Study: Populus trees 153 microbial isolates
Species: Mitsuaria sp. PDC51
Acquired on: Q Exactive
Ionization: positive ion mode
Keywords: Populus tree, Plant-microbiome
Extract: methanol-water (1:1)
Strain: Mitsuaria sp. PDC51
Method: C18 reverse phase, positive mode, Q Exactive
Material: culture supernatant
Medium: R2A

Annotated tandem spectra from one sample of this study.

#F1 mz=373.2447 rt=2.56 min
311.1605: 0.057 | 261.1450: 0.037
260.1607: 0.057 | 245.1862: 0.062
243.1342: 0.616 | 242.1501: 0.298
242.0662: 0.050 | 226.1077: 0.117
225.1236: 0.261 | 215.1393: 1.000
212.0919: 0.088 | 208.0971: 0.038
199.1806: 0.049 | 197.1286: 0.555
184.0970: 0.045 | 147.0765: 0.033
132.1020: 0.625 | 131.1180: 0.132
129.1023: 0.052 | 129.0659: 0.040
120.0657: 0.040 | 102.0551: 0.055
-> Likely formula C17H32N4O5 ([M+H]+, ion C17H33N4O5+).
Peaks: 102.0551 = C4H8NO2+; 131.1180 = C6H15N2O+; 132.1020 = C6H14NO2+; 184.0970 = C9H14NO3+ (loss of C8H19N3O2); 197.1286 = C10H17N2O2+ (loss of C7H16N2O3); 199.1806 = C11H23N2O+ (loss of C6H10N2O4); 212.0919 = C10H14NO4+ (loss of C7H19N3O); 215.1393 = C10H19N2O3+ (loss of C7H14N2O2); 225.1236 = C11H17N2O3+ (loss of C6H16N2O2); 226.1077 = C11H16NO4+ (loss of C6H17N3O); 242.1501 = C11H20N3O3+ (loss of C6H13NO2); 243.1342 = C11H19N2O4+ (loss of C6H14N2O); 245.1862 = C12H25N2O3+ (loss of C5H8N2O2); 260.1607 = C11H22N3O4+ (loss of C6H11NO)

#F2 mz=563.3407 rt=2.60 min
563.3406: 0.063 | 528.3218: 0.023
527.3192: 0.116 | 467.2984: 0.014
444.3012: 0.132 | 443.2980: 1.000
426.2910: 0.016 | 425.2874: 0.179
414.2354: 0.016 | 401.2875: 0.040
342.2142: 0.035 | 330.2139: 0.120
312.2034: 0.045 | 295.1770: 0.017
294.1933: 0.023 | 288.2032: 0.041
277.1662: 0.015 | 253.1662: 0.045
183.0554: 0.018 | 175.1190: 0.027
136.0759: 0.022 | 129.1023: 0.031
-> Best formula C24H46N6O9 as [M+H]+; not identified further.
Peaks: 253.1662 = C12H21N4O2+; 288.2032 = C12H26N5O3+; 312.2034 = C14H26N5O3+; 330.2139 = C14H28N5O4+; 401.2875 = C18H37N6O4+ (loss of C6H10O5); 527.3192 = C24H43N6O7+ (loss of 2 H2O); 563.3406 = precursor

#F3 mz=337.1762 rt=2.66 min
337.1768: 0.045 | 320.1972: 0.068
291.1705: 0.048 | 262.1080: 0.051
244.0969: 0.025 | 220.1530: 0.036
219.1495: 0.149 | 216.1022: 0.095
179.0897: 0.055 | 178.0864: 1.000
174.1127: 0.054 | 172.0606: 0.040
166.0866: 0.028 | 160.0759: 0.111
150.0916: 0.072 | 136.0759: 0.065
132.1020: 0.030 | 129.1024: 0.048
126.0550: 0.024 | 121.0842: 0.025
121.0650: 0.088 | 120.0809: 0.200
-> Composition C17H25N2O5+; not identified further. Likely class: Carboxylic acids and derivatives.
Peaks: 121.0650 = C8H9O+; 150.0916 = C9H12NO+ (loss of C8H13NO4); 160.0759 = C10H10NO+ (loss of C7H15NO4); 172.0606 = C7H10NO4+ (loss of C10H15NO); 174.1127 = C8H16NO3+ (loss of C9H9NO2); 178.0864 = C10H12NO2+ (loss of C7H13NO3); 216.1022 = C13H14NO2+ (loss of C4H11NO3); 219.1495 = C13H19N2O+ (loss of C4H6O4); 262.1080 = C14H16NO4+ (loss of C3H9NO); 291.1705 = C16H23N2O3+ (loss of CH2O2); 337.1768 = precursor

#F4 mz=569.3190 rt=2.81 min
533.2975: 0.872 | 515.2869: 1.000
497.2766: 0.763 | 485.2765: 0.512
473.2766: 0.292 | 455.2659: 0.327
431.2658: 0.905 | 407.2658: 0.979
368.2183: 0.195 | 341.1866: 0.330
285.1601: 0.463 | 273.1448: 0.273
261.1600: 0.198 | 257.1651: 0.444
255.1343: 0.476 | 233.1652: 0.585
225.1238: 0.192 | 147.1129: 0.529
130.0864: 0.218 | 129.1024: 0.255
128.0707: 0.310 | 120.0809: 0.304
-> Likely formula C27H44N4O9 ([M+H]+, ion C27H45N4O9+).
Peaks: 128.0707 = C6H10NO2+; 130.0864 = C6H12NO2+; 147.1129 = C6H15N2O2+; 225.1238 = C11H17N2O3+; 233.1652 = C14H21N2O+; 255.1343 = C12H19N2O4+; 257.1651 = C16H21N2O+; 261.1600 = C15H21N2O2+; 273.1448 = C12H21N2O5+; 285.1601 = C17H21N2O2+; 368.2183 = C18H30N3O5+; 407.2658 = C21H35N4O4+ (loss of C6H10O5); 515.2869 = C27H39N4O6+ (loss of 3 H2O); 533.2975 = C27H41N4O7+ (loss of 2 H2O)

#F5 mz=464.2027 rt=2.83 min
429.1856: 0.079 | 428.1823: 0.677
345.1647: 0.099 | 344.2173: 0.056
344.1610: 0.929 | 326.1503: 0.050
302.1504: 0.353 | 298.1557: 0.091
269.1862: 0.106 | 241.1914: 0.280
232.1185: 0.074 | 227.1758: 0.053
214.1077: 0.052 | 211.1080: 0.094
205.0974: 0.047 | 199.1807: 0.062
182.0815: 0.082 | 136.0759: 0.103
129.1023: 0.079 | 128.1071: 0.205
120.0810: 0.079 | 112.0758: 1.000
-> Likely formula C22H29N3O8 ([M+H]+, ion C22H30N3O8+).
Peaks: 112.0758 = C6H10NO+; 128.1071 = C7H14NO+; 182.0815 = C9H12NO3+; 199.1807 = C11H23N2O+; 205.0974 = C11H13N2O2+; 211.1080 = C10H15N2O3+; 214.1077 = C10H16NO4+; 227.1758 = C12H23N2O2+; 232.1185 = C10H18NO5+; 241.1914 = C13H25N2O2+; 269.1862 = C14H25N2O3+ (loss of C8H5NO5); 298.1557 = C17H20N3O2+ (loss of C5H10O6); 302.1504 = C16H20N3O3+ (loss of C6H10O5); 326.1503 = C18H20N3O3+ (loss of C4H10O5); 344.1610 = C18H22N3O4+ (loss of C4H8O4); 428.1823 = C22H26N3O6+ (loss of 2 H2O)

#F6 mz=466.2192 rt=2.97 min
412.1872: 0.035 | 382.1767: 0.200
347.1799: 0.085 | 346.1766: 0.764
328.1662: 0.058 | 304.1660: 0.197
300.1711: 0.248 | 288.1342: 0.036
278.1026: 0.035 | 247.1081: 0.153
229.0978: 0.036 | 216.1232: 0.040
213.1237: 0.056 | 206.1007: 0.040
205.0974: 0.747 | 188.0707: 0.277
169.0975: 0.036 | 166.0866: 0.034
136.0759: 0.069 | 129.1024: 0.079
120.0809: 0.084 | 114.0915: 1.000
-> Likely formula C22H31N3O8 ([M+H]+, ion C22H32N3O8+).
Peaks: 114.0915 = C6H12NO+; 188.0707 = C11H10NO2+; 205.0974 = C11H13N2O2+; 213.1237 = C10H17N2O3+; 247.1081 = C13H15N2O3+; 300.1711 = C17H22N3O2+ (loss of C5H10O6); 304.1660 = C16H22N3O3+ (loss of C6H10O5); 328.1662 = C18H22N3O3+ (loss of C4H10O5); 346.1766 = C18H24N3O4+ (loss of C4H8O4); 382.1767 = C21H24N3O4+ (loss of CH8O4)

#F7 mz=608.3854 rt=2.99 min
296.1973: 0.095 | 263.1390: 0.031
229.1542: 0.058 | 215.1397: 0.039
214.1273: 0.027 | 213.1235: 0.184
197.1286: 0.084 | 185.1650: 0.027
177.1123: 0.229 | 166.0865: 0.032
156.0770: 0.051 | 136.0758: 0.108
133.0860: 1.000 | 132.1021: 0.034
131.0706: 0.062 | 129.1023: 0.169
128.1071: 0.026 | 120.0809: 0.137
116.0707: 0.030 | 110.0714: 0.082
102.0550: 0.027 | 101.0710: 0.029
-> HO-PEG13-OH, OCCOCCOCCOCCOCCOCCOCCOCCOCCOCCOCCOCCOCCO; C26H54O14, [M+NH4]+. No standard was run. Likely class: Organooxygen compounds.
Peaks: 131.0706 = C6H11O3+; 133.0860 = C6H13O3+; 177.1123 = C8H17O4+
Structure candidates for C26H54O14 [M+NH4]+, most likely first: 0.95 HO-PEG13-OH, OCCOCCOCCOCCOCCOCCOCCOCCOCCOCCOCCOCCOCCO; 0.05 other

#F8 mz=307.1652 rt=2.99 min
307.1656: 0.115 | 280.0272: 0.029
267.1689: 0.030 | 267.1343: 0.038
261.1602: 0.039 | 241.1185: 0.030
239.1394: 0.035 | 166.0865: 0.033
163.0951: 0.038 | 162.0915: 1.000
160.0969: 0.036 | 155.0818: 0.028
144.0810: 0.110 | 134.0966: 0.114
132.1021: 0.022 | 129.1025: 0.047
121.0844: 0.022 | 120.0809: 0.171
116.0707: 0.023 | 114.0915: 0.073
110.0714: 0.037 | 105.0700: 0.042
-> Composition C16H23N2O4+; not identified further. Likely class: Carboxylic acids and derivatives.
Peaks: 105.0700 = C8H9+; 114.0915 = C6H12NO+ (loss of C10H11NO3); 134.0966 = C9H12N+ (loss of C7H11NO4); 144.0810 = C10H10N+ (loss of C6H13NO4); 162.0915 = C10H12NO+ (loss of C6H11NO3); 307.1656 = precursor

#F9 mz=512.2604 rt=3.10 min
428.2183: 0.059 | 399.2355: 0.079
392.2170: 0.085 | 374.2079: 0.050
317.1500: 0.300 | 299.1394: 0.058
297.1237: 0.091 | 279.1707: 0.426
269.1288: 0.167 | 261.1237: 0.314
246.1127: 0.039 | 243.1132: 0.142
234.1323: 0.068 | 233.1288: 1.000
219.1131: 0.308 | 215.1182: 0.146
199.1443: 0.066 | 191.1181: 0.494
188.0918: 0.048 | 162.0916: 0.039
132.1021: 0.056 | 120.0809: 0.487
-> Likely formula C24H37N3O9 ([M+H]+, ion C24H38N3O9+).
Peaks: 132.1021 = C6H14NO2+; 188.0918 = C8H14NO4+; 191.1181 = C11H15N2O+; 199.1443 = C10H19N2O2+; 215.1182 = C13H15N2O+; 219.1131 = C12H15N2O2+; 233.1288 = C13H17N2O2+; 243.1132 = C14H15N2O2+; 261.1237 = C14H17N2O3+; 269.1288 = C16H17N2O2+; 279.1707 = C15H23N2O3+; 317.1500 = C17H21N2O4+ (loss of C7H17NO5); 374.2079 = C20H28N3O4+ (loss of C4H10O5); 392.2170 = C20H30N3O5+ (loss of C4H8O4); 428.2183 = C23H30N3O5+ (loss of CH8O4)

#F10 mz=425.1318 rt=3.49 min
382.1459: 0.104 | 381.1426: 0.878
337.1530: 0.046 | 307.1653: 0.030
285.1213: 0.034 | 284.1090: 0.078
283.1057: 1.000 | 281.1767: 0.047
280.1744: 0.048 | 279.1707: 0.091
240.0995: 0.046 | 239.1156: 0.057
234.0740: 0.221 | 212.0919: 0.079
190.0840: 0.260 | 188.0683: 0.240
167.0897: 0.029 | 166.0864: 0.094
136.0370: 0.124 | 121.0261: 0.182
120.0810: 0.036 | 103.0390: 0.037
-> Likely formula C20H22N2O7 ([M+Na]+, ion C20H22N2NaO7+). Likely class: Carboxylic acids and derivatives.
Peaks: 121.0261 = C5H6NaO2+; 136.0370 = C5H7NNaO2+; 166.0864 = C9H12NO2+; 188.0683 = C9H11NNaO2+; 190.0840 = C9H13NNaO2+; 212.0919 = C10H14NO4+; 234.0740 = C10H13NNaO4+ (loss of C10H9NO3); 239.1156 = C13H16N2NaO+ (loss of C7H6O6); 240.0995 = C13H15NNaO2+ (loss of C7H7NO5); 283.1057 = C14H16N2NaO3+ (loss of C6H6O4); 337.1530 = C18H22N2NaO3+ (loss of C2O4); 381.1426 = C19H22N2NaO5+ (loss of CO2)

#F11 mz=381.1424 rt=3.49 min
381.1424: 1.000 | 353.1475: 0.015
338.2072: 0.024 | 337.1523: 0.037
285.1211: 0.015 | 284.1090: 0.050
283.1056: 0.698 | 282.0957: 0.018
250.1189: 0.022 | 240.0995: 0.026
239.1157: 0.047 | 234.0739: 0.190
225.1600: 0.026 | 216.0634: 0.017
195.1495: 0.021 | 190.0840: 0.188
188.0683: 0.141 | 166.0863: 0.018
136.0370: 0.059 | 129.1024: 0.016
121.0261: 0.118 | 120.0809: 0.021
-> Likely formula C19H22N2O5 ([M+Na]+, ion C19H22N2NaO5+). Likely class: Carboxylic acids and derivatives.
Peaks: 121.0261 = C5H6NaO2+; 136.0370 = C5H7NNaO2+; 188.0683 = C9H11NNaO2+ (loss of C10H11NO3); 190.0840 = C9H13NNaO2+ (loss of C10H9NO3); 234.0739 = C10H13NNaO4+ (loss of C9H9NO); 239.1157 = C13H16N2NaO+ (loss of C6H6O4); 283.1056 = C14H16N2NaO3+ (loss of C5H6O2); 337.1523 = C18H22N2NaO3+ (loss of CO2); 381.1424 = precursor

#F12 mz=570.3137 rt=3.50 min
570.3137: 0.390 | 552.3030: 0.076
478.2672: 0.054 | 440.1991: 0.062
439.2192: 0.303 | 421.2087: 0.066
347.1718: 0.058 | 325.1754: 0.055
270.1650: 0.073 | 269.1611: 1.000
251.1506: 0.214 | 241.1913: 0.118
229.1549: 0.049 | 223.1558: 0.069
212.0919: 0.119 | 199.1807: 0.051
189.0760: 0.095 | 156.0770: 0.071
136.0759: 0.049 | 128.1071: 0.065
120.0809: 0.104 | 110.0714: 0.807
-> Likely formula C26H43N5O9 ([M+H]+, ion C26H44N5O9+).
Peaks: 110.0714 = C5H8N3+; 128.1071 = C7H14NO+; 156.0770 = C6H10N3O2+; 189.0760 = C8H13O5+; 199.1807 = C11H23N2O+; 212.0919 = C10H14NO4+; 223.1558 = C11H19N4O+; 229.1549 = C11H21N2O3+; 241.1913 = C13H25N2O2+; 251.1506 = C12H19N4O2+; 269.1611 = C12H21N4O3+; 325.1754 = C16H25N2O5+; 347.1718 = C17H23N4O4+; 421.2087 = C20H29N4O6+ (loss of C6H15NO3); 439.2192 = C20H31N4O7+ (loss of C6H13NO2); 478.2672 = C23H36N5O6+ (loss of C3H8O3); 552.3030 = C26H42N5O8+ (loss of H2O); 570.3137 = precursor

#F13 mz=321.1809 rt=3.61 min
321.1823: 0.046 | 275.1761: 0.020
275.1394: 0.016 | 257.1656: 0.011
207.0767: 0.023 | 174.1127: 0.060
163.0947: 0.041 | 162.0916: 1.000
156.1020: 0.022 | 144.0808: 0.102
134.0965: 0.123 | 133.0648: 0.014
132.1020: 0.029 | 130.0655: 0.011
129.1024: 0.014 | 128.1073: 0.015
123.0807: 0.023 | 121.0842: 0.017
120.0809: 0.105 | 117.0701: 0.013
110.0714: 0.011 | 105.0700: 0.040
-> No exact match. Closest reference: H-Tyr-Leu-OH, CC(C)CC(NC(=O)C(N)Cc1ccc(O)cc1)C(=O)O ([M+H]+ 295.1652), shifted by +26.0157 (+C2H2). So [M+H]+ of C17H24N2O4. The scaffold is a hypothesis.
Peaks: 117.0701 = C9H9+; 132.1020 = C6H14NO2+ (loss of C11H11NO2); 156.1020 = C8H14NO2+ (loss of C9H11NO2); 162.0916 = C10H12NO+ (loss of C7H13NO3); 275.1761 = C16H23N2O2+ (loss of CH2O2); 321.1823 = precursor

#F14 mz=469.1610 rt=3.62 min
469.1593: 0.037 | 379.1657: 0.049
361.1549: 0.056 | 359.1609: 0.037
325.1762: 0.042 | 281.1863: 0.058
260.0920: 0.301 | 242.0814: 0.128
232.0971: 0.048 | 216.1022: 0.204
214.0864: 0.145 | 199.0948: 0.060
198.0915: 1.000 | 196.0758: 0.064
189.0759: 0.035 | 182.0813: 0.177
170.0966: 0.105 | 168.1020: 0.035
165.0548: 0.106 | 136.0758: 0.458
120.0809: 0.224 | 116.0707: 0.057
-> Best ion formula, uncertain: C24H25N2O8+.
Peaks: 116.0707 = C5H10NO2+; 165.0548 = C9H9O3+; 170.0966 = C12H12N+; 182.0813 = C9H12NO3+; 196.0758 = C13H10NO+; 198.0915 = C13H12NO+; 214.0864 = C13H12NO2+; 216.1022 = C13H14NO2+; 232.0971 = C13H14NO3+; 242.0814 = C14H12NO3+; 260.0920 = C14H14NO4+; 361.1549 = C22H21N2O3+ (loss of C2H4O5); 379.1657 = C22H23N2O4+ (loss of C2H2O4); 469.1593 = precursor

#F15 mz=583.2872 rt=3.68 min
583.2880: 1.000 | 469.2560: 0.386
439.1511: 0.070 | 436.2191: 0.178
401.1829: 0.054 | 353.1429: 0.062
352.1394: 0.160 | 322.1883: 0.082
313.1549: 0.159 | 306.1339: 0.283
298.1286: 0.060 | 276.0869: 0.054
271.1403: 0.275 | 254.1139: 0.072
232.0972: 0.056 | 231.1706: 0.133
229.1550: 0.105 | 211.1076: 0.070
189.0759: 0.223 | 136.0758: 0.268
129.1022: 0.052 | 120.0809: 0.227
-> Likely formula C29H38N6O7 ([M+H]+, ion C29H39N6O7+). Likely class: Polypeptides.
Peaks: 189.0759 = C8H13O5+; 211.1076 = C10H15N2O3+; 229.1550 = C11H21N2O3+; 231.1706 = C11H23N2O3+; 232.0972 = C13H14NO3+; 254.1139 = C11H16N3O4+; 271.1403 = C11H19N4O4+; 276.0869 = C14H14NO5+; 298.1286 = C14H20NO6+; 306.1339 = C16H20NO5+; 313.1549 = C18H21N2O3+; 322.1883 = C15H24N5O3+; 401.1829 = C20H25N4O5+ (loss of C9H14N2O2); 436.2191 = C20H30N5O6+ (loss of C9H9NO); 439.1511 = C23H23N2O7+ (loss of C6H16N4); 469.2560 = C24H33N6O4+ (loss of C5H6O3); 583.2880 = precursor

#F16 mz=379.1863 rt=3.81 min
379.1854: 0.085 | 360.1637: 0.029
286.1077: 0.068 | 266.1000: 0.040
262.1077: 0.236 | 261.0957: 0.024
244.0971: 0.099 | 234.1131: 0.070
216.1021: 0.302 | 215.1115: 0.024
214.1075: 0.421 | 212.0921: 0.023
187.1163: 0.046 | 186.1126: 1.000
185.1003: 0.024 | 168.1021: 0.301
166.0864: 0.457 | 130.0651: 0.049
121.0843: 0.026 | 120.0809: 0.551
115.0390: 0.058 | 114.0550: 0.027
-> Likely formula C19H26N2O6 ([M+H]+, ion C19H27N2O6+). Likely class: Carboxylic acids and derivatives.
Peaks: 115.0390 = C5H7O3+; 130.0651 = C9H8N+; 166.0864 = C9H12NO2+; 168.1021 = C9H14NO2+; 186.1126 = C9H16NO3+ (loss of C10H11NO3); 214.1075 = C10H16NO4+ (loss of C9H11NO2); 216.1021 = C13H14NO2+ (loss of C6H13NO4); 234.1131 = C13H16NO3+ (loss of C6H11NO3); 244.0971 = C14H14NO3+ (loss of C5H13NO3); 262.1077 = C14H16NO4+ (loss of C5H11NO2); 286.1077 = C16H16NO4+ (loss of C3H11NO2); 379.1854 = precursor

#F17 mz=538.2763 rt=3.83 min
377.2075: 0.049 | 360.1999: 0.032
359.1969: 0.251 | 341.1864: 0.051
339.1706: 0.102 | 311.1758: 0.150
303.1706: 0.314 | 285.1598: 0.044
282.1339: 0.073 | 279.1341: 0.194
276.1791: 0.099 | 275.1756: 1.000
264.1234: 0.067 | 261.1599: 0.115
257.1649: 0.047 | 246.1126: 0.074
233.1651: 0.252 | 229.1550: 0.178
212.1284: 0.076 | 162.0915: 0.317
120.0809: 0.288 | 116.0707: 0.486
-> Likely formula C26H39N3O9 ([M+H]+, ion C26H40N3O9+). Likely class: Carboxylic acids and derivatives.
Peaks: 116.0707 = C5H10NO2+; 162.0915 = C10H12NO+; 212.1284 = C11H18NO3+; 229.1550 = C11H21N2O3+; 233.1651 = C14H21N2O+; 246.1126 = C14H16NO3+; 257.1649 = C16H21N2O+; 261.1599 = C15H21N2O2+; 264.1234 = C14H18NO4+; 275.1756 = C16H23N2O2+; 279.1341 = C14H19N2O4+; 282.1339 = C14H20NO5+; 285.1598 = C17H21N2O2+; 303.1706 = C17H23N2O3+; 311.1758 = C19H23N2O2+; 341.1864 = C20H25N2O3+ (loss of C6H15NO6); 359.1969 = C20H27N2O4+ (loss of C6H13NO5); 377.2075 = C20H29N2O5+ (loss of C6H11NO4)

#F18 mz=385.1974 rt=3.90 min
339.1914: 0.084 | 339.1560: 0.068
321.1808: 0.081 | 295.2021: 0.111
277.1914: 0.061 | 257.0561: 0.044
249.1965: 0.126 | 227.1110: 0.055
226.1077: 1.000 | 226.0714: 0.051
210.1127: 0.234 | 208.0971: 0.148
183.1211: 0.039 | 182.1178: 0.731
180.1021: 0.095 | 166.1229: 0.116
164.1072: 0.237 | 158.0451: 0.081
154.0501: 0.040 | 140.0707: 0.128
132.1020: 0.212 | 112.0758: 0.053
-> Likely formula C18H28N2O7 ([M+H]+, ion C18H29N2O7+). Likely class: Carboxylic acids and derivatives.
Peaks: 112.0758 = C6H10NO+; 132.1020 = C6H14NO2+; 140.0707 = C7H10NO2+; 154.0501 = C7H8NO3+; 158.0451 = C6H8NO4+; 164.1072 = C10H14NO+; 166.1229 = C10H16NO+; 180.1021 = C10H14NO2+; 182.1178 = C10H16NO2+; 208.0971 = C11H14NO3+ (loss of C7H15NO4); 210.1127 = C11H16NO3+ (loss of C7H13NO4); 226.0714 = C10H12NO5+ (loss of C8H17NO2); 226.1077 = C11H16NO4+ (loss of C7H13NO3); 249.1965 = C15H25N2O+ (loss of C3H4O6); 277.1914 = C16H25N2O2+ (loss of C2H4O5); 295.2021 = C16H27N2O3+ (loss of C2H2O4); 321.1808 = C17H25N2O4+ (loss of CH2O2 + H2O); 339.1560 = C16H23N2O6+ (loss of C2H6O); 339.1914 = C17H27N2O5+ (loss of CH2O2)

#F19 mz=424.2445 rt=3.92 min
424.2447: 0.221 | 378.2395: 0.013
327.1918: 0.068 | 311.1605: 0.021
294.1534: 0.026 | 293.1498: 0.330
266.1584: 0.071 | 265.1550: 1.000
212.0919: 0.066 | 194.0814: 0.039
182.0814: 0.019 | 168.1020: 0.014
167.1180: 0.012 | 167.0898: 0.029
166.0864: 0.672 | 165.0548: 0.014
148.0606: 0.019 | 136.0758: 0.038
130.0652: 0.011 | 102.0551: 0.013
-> Likely formula C21H33N3O6 ([M+H]+, ion C21H34N3O6+).
Peaks: 166.0864 = C9H12NO2+; 212.0919 = C10H14NO4+; 265.1550 = C14H21N2O3+ (loss of C7H13NO3); 293.1498 = C15H21N2O4+ (loss of C6H13NO2); 327.1918 = C16H27N2O5+ (loss of C5H7NO); 424.2447 = precursor

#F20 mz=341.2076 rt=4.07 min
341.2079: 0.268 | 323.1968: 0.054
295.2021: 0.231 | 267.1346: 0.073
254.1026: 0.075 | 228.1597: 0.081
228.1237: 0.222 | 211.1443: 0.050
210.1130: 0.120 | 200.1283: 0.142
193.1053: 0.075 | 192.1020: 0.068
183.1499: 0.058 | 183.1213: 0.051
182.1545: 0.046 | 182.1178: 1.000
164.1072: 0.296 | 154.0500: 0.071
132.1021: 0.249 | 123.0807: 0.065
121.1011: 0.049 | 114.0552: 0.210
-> Likely formula C17H28N2O5 ([M+H]+, ion C17H29N2O5+). Likely class: Carboxylic acids and derivatives.
Peaks: 114.0552 = C5H8NO2+; 121.1011 = C9H13+; 123.0807 = C8H11O+; 132.1021 = C6H14NO2+; 154.0500 = C7H8NO3+ (loss of C10H21NO2); 164.1072 = C10H14NO+ (loss of C7H15NO4); 182.1178 = C10H16NO2+ (loss of C7H13NO3); 182.1545 = C11H20NO+ (loss of C6H9NO4); 183.1499 = C10H19N2O+ (loss of C7H10O4); 192.1020 = C11H14NO2+ (loss of C6H15NO3); 200.1283 = C10H18NO3+ (loss of C7H11NO2); 210.1130 = C11H16NO3+ (loss of C6H13NO2); 211.1443 = C11H19N2O2+ (loss of C6H10O3); 228.1237 = C11H18NO4+ (loss of C6H11NO); 228.1597 = C12H22NO3+ (loss of C5H7NO2); 254.1026 = C12H16NO5+ (loss of C5H13N); 267.1346 = C13H19N2O4+ (loss of C4H10O); 295.2021 = C16H27N2O3+ (loss of CH2O2); 323.1968 = C17H27N2O4+ (loss of H2O); 341.2079 = precursor
